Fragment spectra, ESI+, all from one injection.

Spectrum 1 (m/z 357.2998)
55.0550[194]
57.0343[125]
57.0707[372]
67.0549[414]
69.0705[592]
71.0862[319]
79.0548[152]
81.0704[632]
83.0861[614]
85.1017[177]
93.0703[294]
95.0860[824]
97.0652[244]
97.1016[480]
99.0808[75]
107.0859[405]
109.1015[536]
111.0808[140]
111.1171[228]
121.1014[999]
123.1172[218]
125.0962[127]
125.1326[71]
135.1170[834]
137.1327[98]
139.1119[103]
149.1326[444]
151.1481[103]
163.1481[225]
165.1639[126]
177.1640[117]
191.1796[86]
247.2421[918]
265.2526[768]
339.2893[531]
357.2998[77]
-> Ion formula C21H41O4+; adduct and structure open. Estimated probability 1.00. It comes off at 10.4 min.
Peak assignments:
- 55.0550 C4H7+
- 57.0343 C3H5O+
- 57.0707 C4H9+
- 67.0549 C5H7+
- 69.0705 C5H9+
- 71.0862 C5H11+
- 79.0548 C6H7+
- 81.0704 C6H9+
- 83.0861 C6H11+
- 85.1017 C6H13+
- 93.0703 C7H9+
- 95.0860 C7H11+
- 97.0652 C6H9O+
- 97.1016 C7H13+
- 99.0808 C6H11O+
- 107.0859 C8H11+
- 109.1015 C8H13+
- 111.0808 C7H11O+
- 111.1171 C8H15+
- 121.1014 C9H13+
- 123.1172 C9H15+
- 125.0962 C8H13O+
- 125.1326 C9H17+
- 135.1170 C10H15+
- 137.1327 C10H17+
- 139.1119 C9H15O+
- 149.1326 C11H17+
- 151.1481 C11H19+
- 163.1481 C12H19+
- 165.1639 C12H21+
- 177.1640 C13H21+
- 191.1796 C14H23+
- 247.2421 C18H31+
- 265.2526 C18H33O+ loss of C3H8O3
- 339.2893 C21H39O3+ loss of H2O
- 357.2998 C21H41O4+ precursor

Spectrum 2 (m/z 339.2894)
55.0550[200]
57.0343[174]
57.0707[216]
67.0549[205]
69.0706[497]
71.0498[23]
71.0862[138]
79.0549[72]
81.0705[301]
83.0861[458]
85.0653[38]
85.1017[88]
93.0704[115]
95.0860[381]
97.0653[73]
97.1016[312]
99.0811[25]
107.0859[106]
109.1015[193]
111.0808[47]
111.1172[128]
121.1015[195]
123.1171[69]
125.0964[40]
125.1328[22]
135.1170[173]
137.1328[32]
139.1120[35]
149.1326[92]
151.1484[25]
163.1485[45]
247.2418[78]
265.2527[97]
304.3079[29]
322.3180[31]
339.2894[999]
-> Ion formula C21H39O3+; adduct and structure open. Estimated probability 1.00. It comes off at 10.4 min.
Peak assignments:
- 55.0550 C4H7+
- 57.0343 C3H5O+
- 57.0707 C4H9+
- 67.0549 C5H7+
- 69.0706 C5H9+
- 71.0498 C4H7O+
- 71.0862 C5H11+
- 79.0549 C6H7+
- 81.0705 C6H9+
- 83.0861 C6H11+
- 85.0653 C5H9O+
- 85.1017 C6H13+
- 93.0704 C7H9+
- 95.0860 C7H11+
- 97.0653 C6H9O+
- 97.1016 C7H13+
- 99.0811 C6H11O+
- 107.0859 C8H11+
- 109.1015 C8H13+
- 111.0808 C7H11O+
- 111.1172 C8H15+
- 121.1015 C9H13+
- 123.1171 C9H15+
- 125.0964 C8H13O+
- 125.1328 C9H17+
- 135.1170 C10H15+
- 137.1328 C10H17+
- 139.1120 C9H15O+
- 149.1326 C11H17+
- 151.1484 C11H19+
- 163.1485 C12H19+
- 265.2527 C18H33O+ loss of C3H6O2
- 339.2894 C21H39O3+ precursor

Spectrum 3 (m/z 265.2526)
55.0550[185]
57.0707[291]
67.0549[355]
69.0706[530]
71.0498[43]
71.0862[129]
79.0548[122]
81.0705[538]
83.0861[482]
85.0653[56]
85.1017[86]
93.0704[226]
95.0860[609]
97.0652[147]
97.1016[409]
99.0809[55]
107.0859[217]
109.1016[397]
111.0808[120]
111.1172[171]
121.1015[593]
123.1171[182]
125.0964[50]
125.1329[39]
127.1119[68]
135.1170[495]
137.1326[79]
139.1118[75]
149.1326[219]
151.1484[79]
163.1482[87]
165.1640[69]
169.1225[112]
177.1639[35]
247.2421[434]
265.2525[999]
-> Ion formula C18H33O+; adduct and structure open. Estimated probability 1.00. It comes off at 10.4 min.
Peak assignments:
- 55.0550 C4H7+
- 57.0707 C4H9+
- 67.0549 C5H7+
- 69.0706 C5H9+
- 71.0498 C4H7O+
- 71.0862 C5H11+
- 79.0548 C6H7+
- 81.0705 C6H9+
- 83.0861 C6H11+
- 85.0653 C5H9O+
- 85.1017 C6H13+
- 93.0704 C7H9+
- 95.0860 C7H11+
- 97.0652 C6H9O+
- 97.1016 C7H13+
- 99.0809 C6H11O+
- 107.0859 C8H11+
- 109.1016 C8H13+
- 111.0808 C7H11O+
- 111.1172 C8H15+
- 121.1015 C9H13+
- 123.1171 C9H15+
- 125.0964 C8H13O+
- 125.1329 C9H17+
- 127.1119 C8H15O+
- 135.1170 C10H15+
- 137.1326 C10H17+
- 139.1118 C9H15O+
- 149.1326 C11H17+
- 151.1484 C11H19+
- 163.1482 C12H19+
- 165.1640 C12H21+
- 177.1639 C13H21+ loss of C5H12O
- 247.2421 C18H31+ loss of H2O
- 265.2525 C18H33O+ precursor

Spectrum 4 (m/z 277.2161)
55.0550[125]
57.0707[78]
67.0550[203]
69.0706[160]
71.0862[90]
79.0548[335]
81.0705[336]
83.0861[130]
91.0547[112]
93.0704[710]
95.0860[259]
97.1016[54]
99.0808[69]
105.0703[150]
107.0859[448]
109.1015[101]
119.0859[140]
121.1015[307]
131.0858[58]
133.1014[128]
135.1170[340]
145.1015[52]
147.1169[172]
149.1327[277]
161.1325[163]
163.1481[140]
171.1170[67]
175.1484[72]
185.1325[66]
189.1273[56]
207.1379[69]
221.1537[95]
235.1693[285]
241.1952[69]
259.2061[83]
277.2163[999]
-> Ion formula C18H29O2+; adduct and structure open. Estimated probability 1.00. It comes off at 10.4 min.
Peak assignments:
- 55.0550 C4H7+
- 57.0707 C4H9+
- 67.0550 C5H7+
- 69.0706 C5H9+
- 71.0862 C5H11+
- 79.0548 C6H7+
- 81.0705 C6H9+
- 83.0861 C6H11+
- 91.0547 C7H7+
- 93.0704 C7H9+
- 95.0860 C7H11+
- 97.1016 C7H13+
- 99.0808 C6H11O+
- 105.0703 C8H9+
- 107.0859 C8H11+
- 109.1015 C8H13+
- 119.0859 C9H11+
- 121.1015 C9H13+
- 131.0858 C10H11+
- 133.1014 C10H13+
- 135.1170 C10H15+
- 145.1015 C11H13+
- 147.1169 C11H15+
- 149.1327 C11H17+
- 161.1325 C12H17+
- 163.1481 C12H19+
- 175.1484 C13H19+
- 189.1273 C13H17O+ loss of C5H12O
- 207.1379 C13H19O2+ loss of C5H10
- 221.1537 C14H21O2+ loss of C4H8
- 235.1693 C15H23O2+ loss of C3H6
- 241.1952 C18H25+ loss of 2 H2O
- 259.2061 C18H27O+ loss of H2O
- 277.2163 C18H29O2+ precursor

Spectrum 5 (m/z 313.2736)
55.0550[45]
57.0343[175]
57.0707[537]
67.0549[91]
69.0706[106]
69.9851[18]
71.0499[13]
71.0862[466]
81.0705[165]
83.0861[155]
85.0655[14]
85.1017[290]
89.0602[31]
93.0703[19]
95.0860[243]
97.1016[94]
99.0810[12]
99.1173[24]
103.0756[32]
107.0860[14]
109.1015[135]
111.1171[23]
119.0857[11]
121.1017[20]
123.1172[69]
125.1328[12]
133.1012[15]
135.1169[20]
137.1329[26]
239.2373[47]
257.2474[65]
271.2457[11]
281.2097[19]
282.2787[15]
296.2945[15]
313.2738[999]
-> Lipid MG 16:0 (C19H38O4, [M+H-H2O]+); chains and positions are not fixed. Estimated probability 0.92. It comes off at 10.4 min.
Peak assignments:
- 55.0550 C4H7+
- 57.0343 C3H5O+
- 57.0707 C4H9+
- 67.0549 C5H7+
- 69.0706 C5H9+
- 71.0862 C5H11+
- 81.0705 C6H9+
- 83.0861 C6H11+
- 85.1017 C6H13+
- 95.0860 C7H11+
- 97.1016 C7H13+
- 99.1173 C7H15+
- 103.0756 C5H11O2+
- 109.1015 C8H13+
- 111.1171 C8H15+
- 123.1172 C9H15+
- 137.1329 C10H17+
- 239.2373 C16H31O+ loss of C3H6O2
- 257.2474 C16H33O2+ loss of C3H4O
- 313.2738 C19H37O3+ precursor

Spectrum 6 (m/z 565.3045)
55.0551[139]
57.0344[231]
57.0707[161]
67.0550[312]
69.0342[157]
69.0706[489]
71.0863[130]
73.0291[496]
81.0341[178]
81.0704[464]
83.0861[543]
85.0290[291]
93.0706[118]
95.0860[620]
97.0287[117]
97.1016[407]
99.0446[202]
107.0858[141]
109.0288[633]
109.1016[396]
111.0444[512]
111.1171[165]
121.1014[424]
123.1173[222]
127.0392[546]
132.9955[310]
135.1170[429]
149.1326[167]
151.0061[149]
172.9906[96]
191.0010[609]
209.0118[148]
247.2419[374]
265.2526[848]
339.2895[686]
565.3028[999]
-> Ion formula C27H49O10S+; adduct and structure open. This ion alone may not settle the call. Estimated probability 0.90. It comes off at 10.4 min.
Peak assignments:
- 55.0551 C4H7+
- 57.0344 C3H5O+
- 57.0707 C4H9+
- 67.0550 C5H7+
- 69.0342 C4H5O+
- 69.0706 C5H9+
- 71.0863 C5H11+
- 73.0291 C3H5O2+
- 81.0341 C5H5O+
- 81.0704 C6H9+
- 83.0861 C6H11+
- 85.0290 C4H5O2+
- 93.0706 C7H9+
- 95.0860 C7H11+
- 97.0287 C5H5O2+
- 97.1016 C7H13+
- 99.0446 C5H7O2+
- 107.0858 C8H11+
- 109.0288 C6H5O2+
- 109.1016 C8H13+
- 111.0444 C6H7O2+
- 111.1171 C8H15+
- 121.1014 C9H13+
- 123.1173 C9H15+
- 127.0392 C6H7O3+
- 132.9955 C4H5O3S+
- 135.1170 C10H15+
- 149.1326 C11H17+
- 151.0061 C4H7O4S+
- 172.9906 C6H5O4S+
- 191.0010 C6H7O5S+
- 209.0118 C6H9O6S+
- 247.2419 C18H31+
- 265.2526 C18H33O+
- 339.2895 C21H39O3+
- 565.3028 C27H49O10S+ precursor

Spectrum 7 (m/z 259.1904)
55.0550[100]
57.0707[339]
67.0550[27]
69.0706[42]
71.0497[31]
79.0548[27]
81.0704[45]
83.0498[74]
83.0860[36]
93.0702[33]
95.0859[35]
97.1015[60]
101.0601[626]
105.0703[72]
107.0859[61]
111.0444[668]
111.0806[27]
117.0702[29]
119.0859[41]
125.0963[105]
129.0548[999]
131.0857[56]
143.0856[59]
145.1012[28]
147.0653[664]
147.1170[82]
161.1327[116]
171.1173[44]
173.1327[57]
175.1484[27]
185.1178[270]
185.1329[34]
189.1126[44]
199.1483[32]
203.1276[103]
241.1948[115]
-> C14H27O4+; most likely C14H26O4 as [M+H]+. No structure assigned. Estimated probability 0.96. It comes off at 10.5 min.
Peak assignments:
- 55.0550 C4H7+
- 57.0707 C4H9+
- 69.0706 C5H9+
- 81.0704 C6H9+
- 83.0498 C5H7O+
- 97.1015 C7H13+
- 101.0601 C5H9O2+
- 105.0703 C8H9+
- 107.0859 C8H11+
- 111.0444 C6H7O2+
- 119.0859 C9H11+
- 125.0963 C8H13O+
- 129.0548 C6H9O3+
- 131.0857 C10H11+
- 143.0856 C11H11+
- 147.0653 C6H11O4+
- 147.1170 C11H15+
- 161.1327 C12H17+ loss of C2H10O4
- 171.1173 C13H15+ loss of CH12O4
- 173.1327 C13H17+ loss of CH10O4
- 185.1178 C10H17O3+ loss of C4H10O
- 189.1126 C9H17O4+ loss of C5H10
- 203.1276 C10H19O4+ loss of C4H8

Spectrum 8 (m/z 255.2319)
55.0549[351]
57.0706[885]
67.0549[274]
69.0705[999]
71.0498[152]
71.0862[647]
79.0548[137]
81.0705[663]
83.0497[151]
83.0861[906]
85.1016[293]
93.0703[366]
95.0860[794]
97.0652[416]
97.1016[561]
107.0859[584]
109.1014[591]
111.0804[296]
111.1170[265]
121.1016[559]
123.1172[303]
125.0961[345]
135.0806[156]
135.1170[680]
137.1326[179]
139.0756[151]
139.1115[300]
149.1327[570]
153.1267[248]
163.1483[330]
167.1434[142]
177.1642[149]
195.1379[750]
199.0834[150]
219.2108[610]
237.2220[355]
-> Ion formula C16H31O2+; adduct and structure open. Estimated probability 1.00. It comes off at 10.5 min.
Peak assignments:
- 55.0549 C4H7+
- 57.0706 C4H9+
- 67.0549 C5H7+
- 69.0705 C5H9+
- 71.0498 C4H7O+
- 71.0862 C5H11+
- 79.0548 C6H7+
- 81.0705 C6H9+
- 83.0497 C5H7O+
- 83.0861 C6H11+
- 85.1016 C6H13+
- 93.0703 C7H9+
- 95.0860 C7H11+
- 97.0652 C6H9O+
- 97.1016 C7H13+
- 107.0859 C8H11+
- 109.1014 C8H13+
- 111.0804 C7H11O+
- 111.1170 C8H15+
- 121.1016 C9H13+
- 123.1172 C9H15+
- 125.0961 C8H13O+
- 135.1170 C10H15+
- 137.1326 C10H17+
- 139.1115 C9H15O+
- 167.1434 C11H19O+ loss of C5H12O
- 177.1642 C13H21+ loss of C3H10O2
- 219.2108 C16H27+ loss of 2 H2O
- 237.2220 C16H29O+ loss of H2O

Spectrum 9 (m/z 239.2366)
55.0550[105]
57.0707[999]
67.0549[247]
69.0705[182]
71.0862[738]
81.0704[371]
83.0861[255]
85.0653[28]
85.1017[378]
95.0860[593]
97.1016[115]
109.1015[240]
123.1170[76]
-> Ion formula C16H31O+; adduct and structure open. Estimated probability 1.00. It comes off at 10.6 min.
Peak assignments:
- 55.0550 C4H7+
- 57.0707 C4H9+
- 67.0549 C5H7+
- 69.0705 C5H9+
- 71.0862 C5H11+
- 81.0704 C6H9+
- 83.0861 C6H11+
- 85.1017 C6H13+
- 95.0860 C7H11+
- 97.1016 C7H13+
- 109.1015 C8H13+
- 123.1170 C9H15+

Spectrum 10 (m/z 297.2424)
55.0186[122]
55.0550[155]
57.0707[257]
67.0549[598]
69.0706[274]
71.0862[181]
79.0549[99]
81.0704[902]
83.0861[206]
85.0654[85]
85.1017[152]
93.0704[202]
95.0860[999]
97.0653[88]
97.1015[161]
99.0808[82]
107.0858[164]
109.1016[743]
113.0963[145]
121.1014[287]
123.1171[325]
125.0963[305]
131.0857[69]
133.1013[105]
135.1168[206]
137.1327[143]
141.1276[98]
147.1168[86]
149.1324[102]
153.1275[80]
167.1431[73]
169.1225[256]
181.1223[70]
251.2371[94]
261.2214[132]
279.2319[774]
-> Ion formula C18H33O3+; adduct and structure open. Estimated probability 1.00. It comes off at 10.6 min.
Peak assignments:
- 55.0186 C3H3O+
- 55.0550 C4H7+
- 57.0707 C4H9+
- 67.0549 C5H7+
- 69.0706 C5H9+
- 71.0862 C5H11+
- 79.0549 C6H7+
- 81.0704 C6H9+
- 83.0861 C6H11+
- 85.0654 C5H9O+
- 85.1017 C6H13+
- 93.0704 C7H9+
- 95.0860 C7H11+
- 97.0653 C6H9O+
- 97.1015 C7H13+
- 99.0808 C6H11O+
- 107.0858 C8H11+
- 109.1016 C8H13+
- 113.0963 C7H13O+
- 121.1014 C9H13+
- 123.1171 C9H15+
- 125.0963 C8H13O+
- 131.0857 C10H11+
- 133.1013 C10H13+
- 135.1168 C10H15+
- 137.1327 C10H17+
- 141.1276 C9H17O+
- 147.1168 C11H15+
- 149.1324 C11H17+
- 153.1275 C10H17O+
- 167.1431 C11H19O+
- 169.1225 C10H17O2+
- 181.1223 C11H17O2+
- 251.2371 C17H31O+ loss of CH2O2
- 261.2214 C18H29O+ loss of 2 H2O
- 279.2319 C18H31O2+ loss of H2O

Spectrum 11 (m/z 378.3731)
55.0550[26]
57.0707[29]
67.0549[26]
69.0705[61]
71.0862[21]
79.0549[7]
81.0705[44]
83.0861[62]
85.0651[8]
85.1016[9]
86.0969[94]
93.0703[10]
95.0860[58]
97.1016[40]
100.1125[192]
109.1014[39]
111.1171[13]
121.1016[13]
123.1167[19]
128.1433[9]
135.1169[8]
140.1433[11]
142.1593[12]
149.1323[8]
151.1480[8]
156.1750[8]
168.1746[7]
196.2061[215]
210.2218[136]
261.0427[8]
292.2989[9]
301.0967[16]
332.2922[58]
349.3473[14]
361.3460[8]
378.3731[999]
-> Best ion formula, uncertain: C25H48NO+. Estimated probability 0.90. It comes off at 10.6 min.
Peak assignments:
- 55.0550 C4H7+
- 57.0707 C4H9+
- 67.0549 C5H7+
- 69.0705 C5H9+
- 71.0862 C5H11+
- 81.0705 C6H9+
- 83.0861 C6H11+
- 85.1016 C6H13+
- 86.0969 C5H12N+
- 93.0703 C7H9+
- 95.0860 C7H11+
- 97.1016 C7H13+
- 100.1125 C6H14N+
- 109.1014 C8H13+
- 111.1171 C8H15+
- 121.1016 C9H13+
- 123.1167 C9H15+
- 128.1433 C8H18N+
- 140.1433 C9H18N+
- 142.1593 C9H20N+
- 196.2061 C13H26N+
- 210.2218 C14H28N+
- 349.3473 C24H45O+ loss of CH3N
- 378.3731 C25H48NO+ precursor

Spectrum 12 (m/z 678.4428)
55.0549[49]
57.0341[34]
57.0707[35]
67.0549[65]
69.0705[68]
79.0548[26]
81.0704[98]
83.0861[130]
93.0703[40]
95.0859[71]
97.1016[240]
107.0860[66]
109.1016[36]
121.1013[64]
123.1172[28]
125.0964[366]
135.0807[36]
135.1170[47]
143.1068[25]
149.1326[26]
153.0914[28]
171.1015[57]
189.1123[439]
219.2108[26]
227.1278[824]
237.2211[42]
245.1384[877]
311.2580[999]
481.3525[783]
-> C34H64NO12+; most likely C34H60O12 as [M+NH4]+. No structure assigned. Estimated probability 0.96. It comes off at 10.6 min.
Peak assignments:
- 55.0549 C4H7+
- 67.0549 C5H7+
- 69.0705 C5H9+
- 81.0704 C6H9+
- 83.0861 C6H11+
- 93.0703 C7H9+
- 95.0859 C7H11+
- 97.1016 C7H13+
- 107.0860 C8H11+
- 121.1013 C9H13+
- 125.0964 C8H13O+
- 135.1170 C10H15+
- 171.1015 C9H15O3+
- 189.1123 C9H17O4+
- 227.1278 C12H19O4+
- 237.2211 C16H29O+
- 245.1384 C12H21O5+
- 311.2580 C19H35O3+
- 481.3525 C28H49O6+

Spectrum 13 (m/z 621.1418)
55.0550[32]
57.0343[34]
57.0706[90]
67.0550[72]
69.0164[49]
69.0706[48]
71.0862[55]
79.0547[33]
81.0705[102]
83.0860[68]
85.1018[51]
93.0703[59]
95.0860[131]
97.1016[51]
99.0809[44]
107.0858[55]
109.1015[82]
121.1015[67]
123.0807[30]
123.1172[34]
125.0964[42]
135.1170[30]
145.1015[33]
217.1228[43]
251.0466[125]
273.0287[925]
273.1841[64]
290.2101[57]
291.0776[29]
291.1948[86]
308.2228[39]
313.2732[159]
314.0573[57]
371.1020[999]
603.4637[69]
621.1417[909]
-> C30H32NaO9P2+; most likely C30H32O9P2 as [M+Na]+. No structure assigned. This ion alone may not settle the call. Estimated probability 0.91. It comes off at 10.7 min.
Peak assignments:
- 57.0706 C4H9+
- 67.0550 C5H7+
- 69.0706 C5H9+
- 71.0862 C5H11+
- 81.0705 C6H9+
- 83.0860 C6H11+
- 85.1018 C6H13+
- 93.0703 C7H9+
- 95.0860 C7H11+
- 97.1016 C7H13+
- 99.0809 C6H11O+
- 107.0858 C8H11+
- 109.1015 C8H13+
- 121.1015 C9H13+
- 125.0964 C8H13O+
- 217.1228 C14H17O2+
- 621.1417 C30H32NaO9P2+ precursor

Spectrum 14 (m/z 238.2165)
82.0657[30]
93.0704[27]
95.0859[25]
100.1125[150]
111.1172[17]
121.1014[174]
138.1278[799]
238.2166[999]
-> Ion formula C15H28NO+; adduct and structure open. Estimated probability 1.00. It comes off at 10.7 min.
Peak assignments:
- 100.1125 C6H14N+
- 121.1014 C9H13+
- 138.1278 C9H16N+
- 238.2166 C15H28NO+ precursor

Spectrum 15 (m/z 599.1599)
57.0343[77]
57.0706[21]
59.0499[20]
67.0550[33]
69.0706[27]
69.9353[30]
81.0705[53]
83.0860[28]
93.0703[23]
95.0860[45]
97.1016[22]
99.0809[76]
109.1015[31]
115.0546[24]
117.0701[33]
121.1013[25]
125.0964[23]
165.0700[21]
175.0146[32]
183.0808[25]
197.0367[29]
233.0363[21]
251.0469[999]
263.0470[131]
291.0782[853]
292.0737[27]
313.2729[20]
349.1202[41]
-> C30H33O9P2+; most likely C30H32O9P2 as [M+H]+. No structure assigned. Estimated probability 0.96. It comes off at 10.7 min.
Peak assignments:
- 57.0343 C3H5O+
- 81.0705 C6H9+
- 95.0860 C7H11+
- 99.0809 C6H11O+
- 251.0469 C12H12O4P+
- 263.0470 C13H12O4P+
- 291.0782 C15H16O4P+
- 349.1202 C18H22O5P+
Possible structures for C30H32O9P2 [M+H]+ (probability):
- CC(COP(=O)(Oc1ccccc1)Oc1ccccc1)OC(C)COP(=O)(Oc1ccccc1)Oc1ccccc1: 0.11
- O=P(OCCCOCCCOP(=O)(Oc1ccccc1)Oc1ccccc1)(Oc1ccccc1)Oc1ccccc1 (in silico): 0.06
- CC(COCC(C)OP(=O)(Oc1ccccc1)Oc1ccccc1)OP(=O)(Oc1ccccc1)Oc1ccccc1 (in silico): 0.04
- none of these: 0.79

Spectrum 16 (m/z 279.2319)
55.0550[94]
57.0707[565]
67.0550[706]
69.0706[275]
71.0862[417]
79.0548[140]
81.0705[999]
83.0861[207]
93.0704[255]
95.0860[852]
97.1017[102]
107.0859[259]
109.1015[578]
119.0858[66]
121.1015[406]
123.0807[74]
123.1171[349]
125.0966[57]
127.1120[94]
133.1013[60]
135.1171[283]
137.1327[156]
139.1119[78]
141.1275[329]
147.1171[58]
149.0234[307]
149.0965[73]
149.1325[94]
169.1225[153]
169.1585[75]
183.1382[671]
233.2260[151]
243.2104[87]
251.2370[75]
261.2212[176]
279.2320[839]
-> Ion formula C18H31O2+; adduct and structure open. Estimated probability 1.00. May be an in-source fragment of scan 10. It comes off at 10.7 min.
Peak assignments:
- 55.0550 C4H7+
- 57.0707 C4H9+
- 67.0550 C5H7+
- 69.0706 C5H9+
- 71.0862 C5H11+
- 79.0548 C6H7+
- 81.0705 C6H9+
- 83.0861 C6H11+
- 93.0704 C7H9+
- 95.0860 C7H11+
- 97.1017 C7H13+
- 107.0859 C8H11+
- 109.1015 C8H13+
- 119.0858 C9H11+
- 121.1015 C9H13+
- 123.0807 C8H11O+
- 123.1171 C9H15+
- 125.0966 C8H13O+
- 127.1120 C8H15O+
- 133.1013 C10H13+
- 135.1171 C10H15+
- 137.1327 C10H17+
- 139.1119 C9H15O+
- 141.1275 C9H17O+
- 147.1171 C11H15+
- 149.0965 C10H13O+
- 149.1325 C11H17+
- 169.1225 C10H17O2+
- 169.1585 C11H21O+
- 183.1382 C11H19O2+ loss of C7H12
- 251.2370 C17H31O+ loss of CO
- 261.2212 C18H29O+ loss of H2O
- 279.2320 C18H31O2+ precursor

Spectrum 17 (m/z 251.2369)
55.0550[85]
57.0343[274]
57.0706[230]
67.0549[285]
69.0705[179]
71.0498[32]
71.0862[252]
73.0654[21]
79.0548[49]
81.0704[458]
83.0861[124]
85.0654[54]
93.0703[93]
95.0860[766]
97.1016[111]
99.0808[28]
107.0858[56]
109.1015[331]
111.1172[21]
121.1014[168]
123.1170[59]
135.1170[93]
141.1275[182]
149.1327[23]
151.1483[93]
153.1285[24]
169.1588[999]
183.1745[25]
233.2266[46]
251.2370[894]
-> Ion formula C17H31O+; adduct and structure open. Estimated probability 1.00. It comes off at 10.7 min.
Peak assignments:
- 55.0550 C4H7+
- 57.0343 C3H5O+
- 57.0706 C4H9+
- 67.0549 C5H7+
- 69.0705 C5H9+
- 71.0862 C5H11+
- 79.0548 C6H7+
- 81.0704 C6H9+
- 83.0861 C6H11+
- 85.0654 C5H9O+
- 93.0703 C7H9+
- 95.0860 C7H11+
- 97.1016 C7H13+
- 107.0858 C8H11+
- 109.1015 C8H13+
- 121.1014 C9H13+
- 123.1170 C9H15+
- 135.1170 C10H15+
- 141.1275 C9H17O+
- 151.1483 C11H19+
- 169.1588 C11H21O+ loss of C6H10
- 233.2266 C17H29+ loss of H2O
- 251.2370 C17H31O+ precursor

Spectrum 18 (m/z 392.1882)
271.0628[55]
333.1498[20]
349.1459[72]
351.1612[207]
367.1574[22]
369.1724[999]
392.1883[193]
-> Unassigned. It comes off at 10.7 min.

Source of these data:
Source given for the study: environmental samples
Material: algae extract
Extract: PPL solid-phase extraction
Method: laboratory 7
Title: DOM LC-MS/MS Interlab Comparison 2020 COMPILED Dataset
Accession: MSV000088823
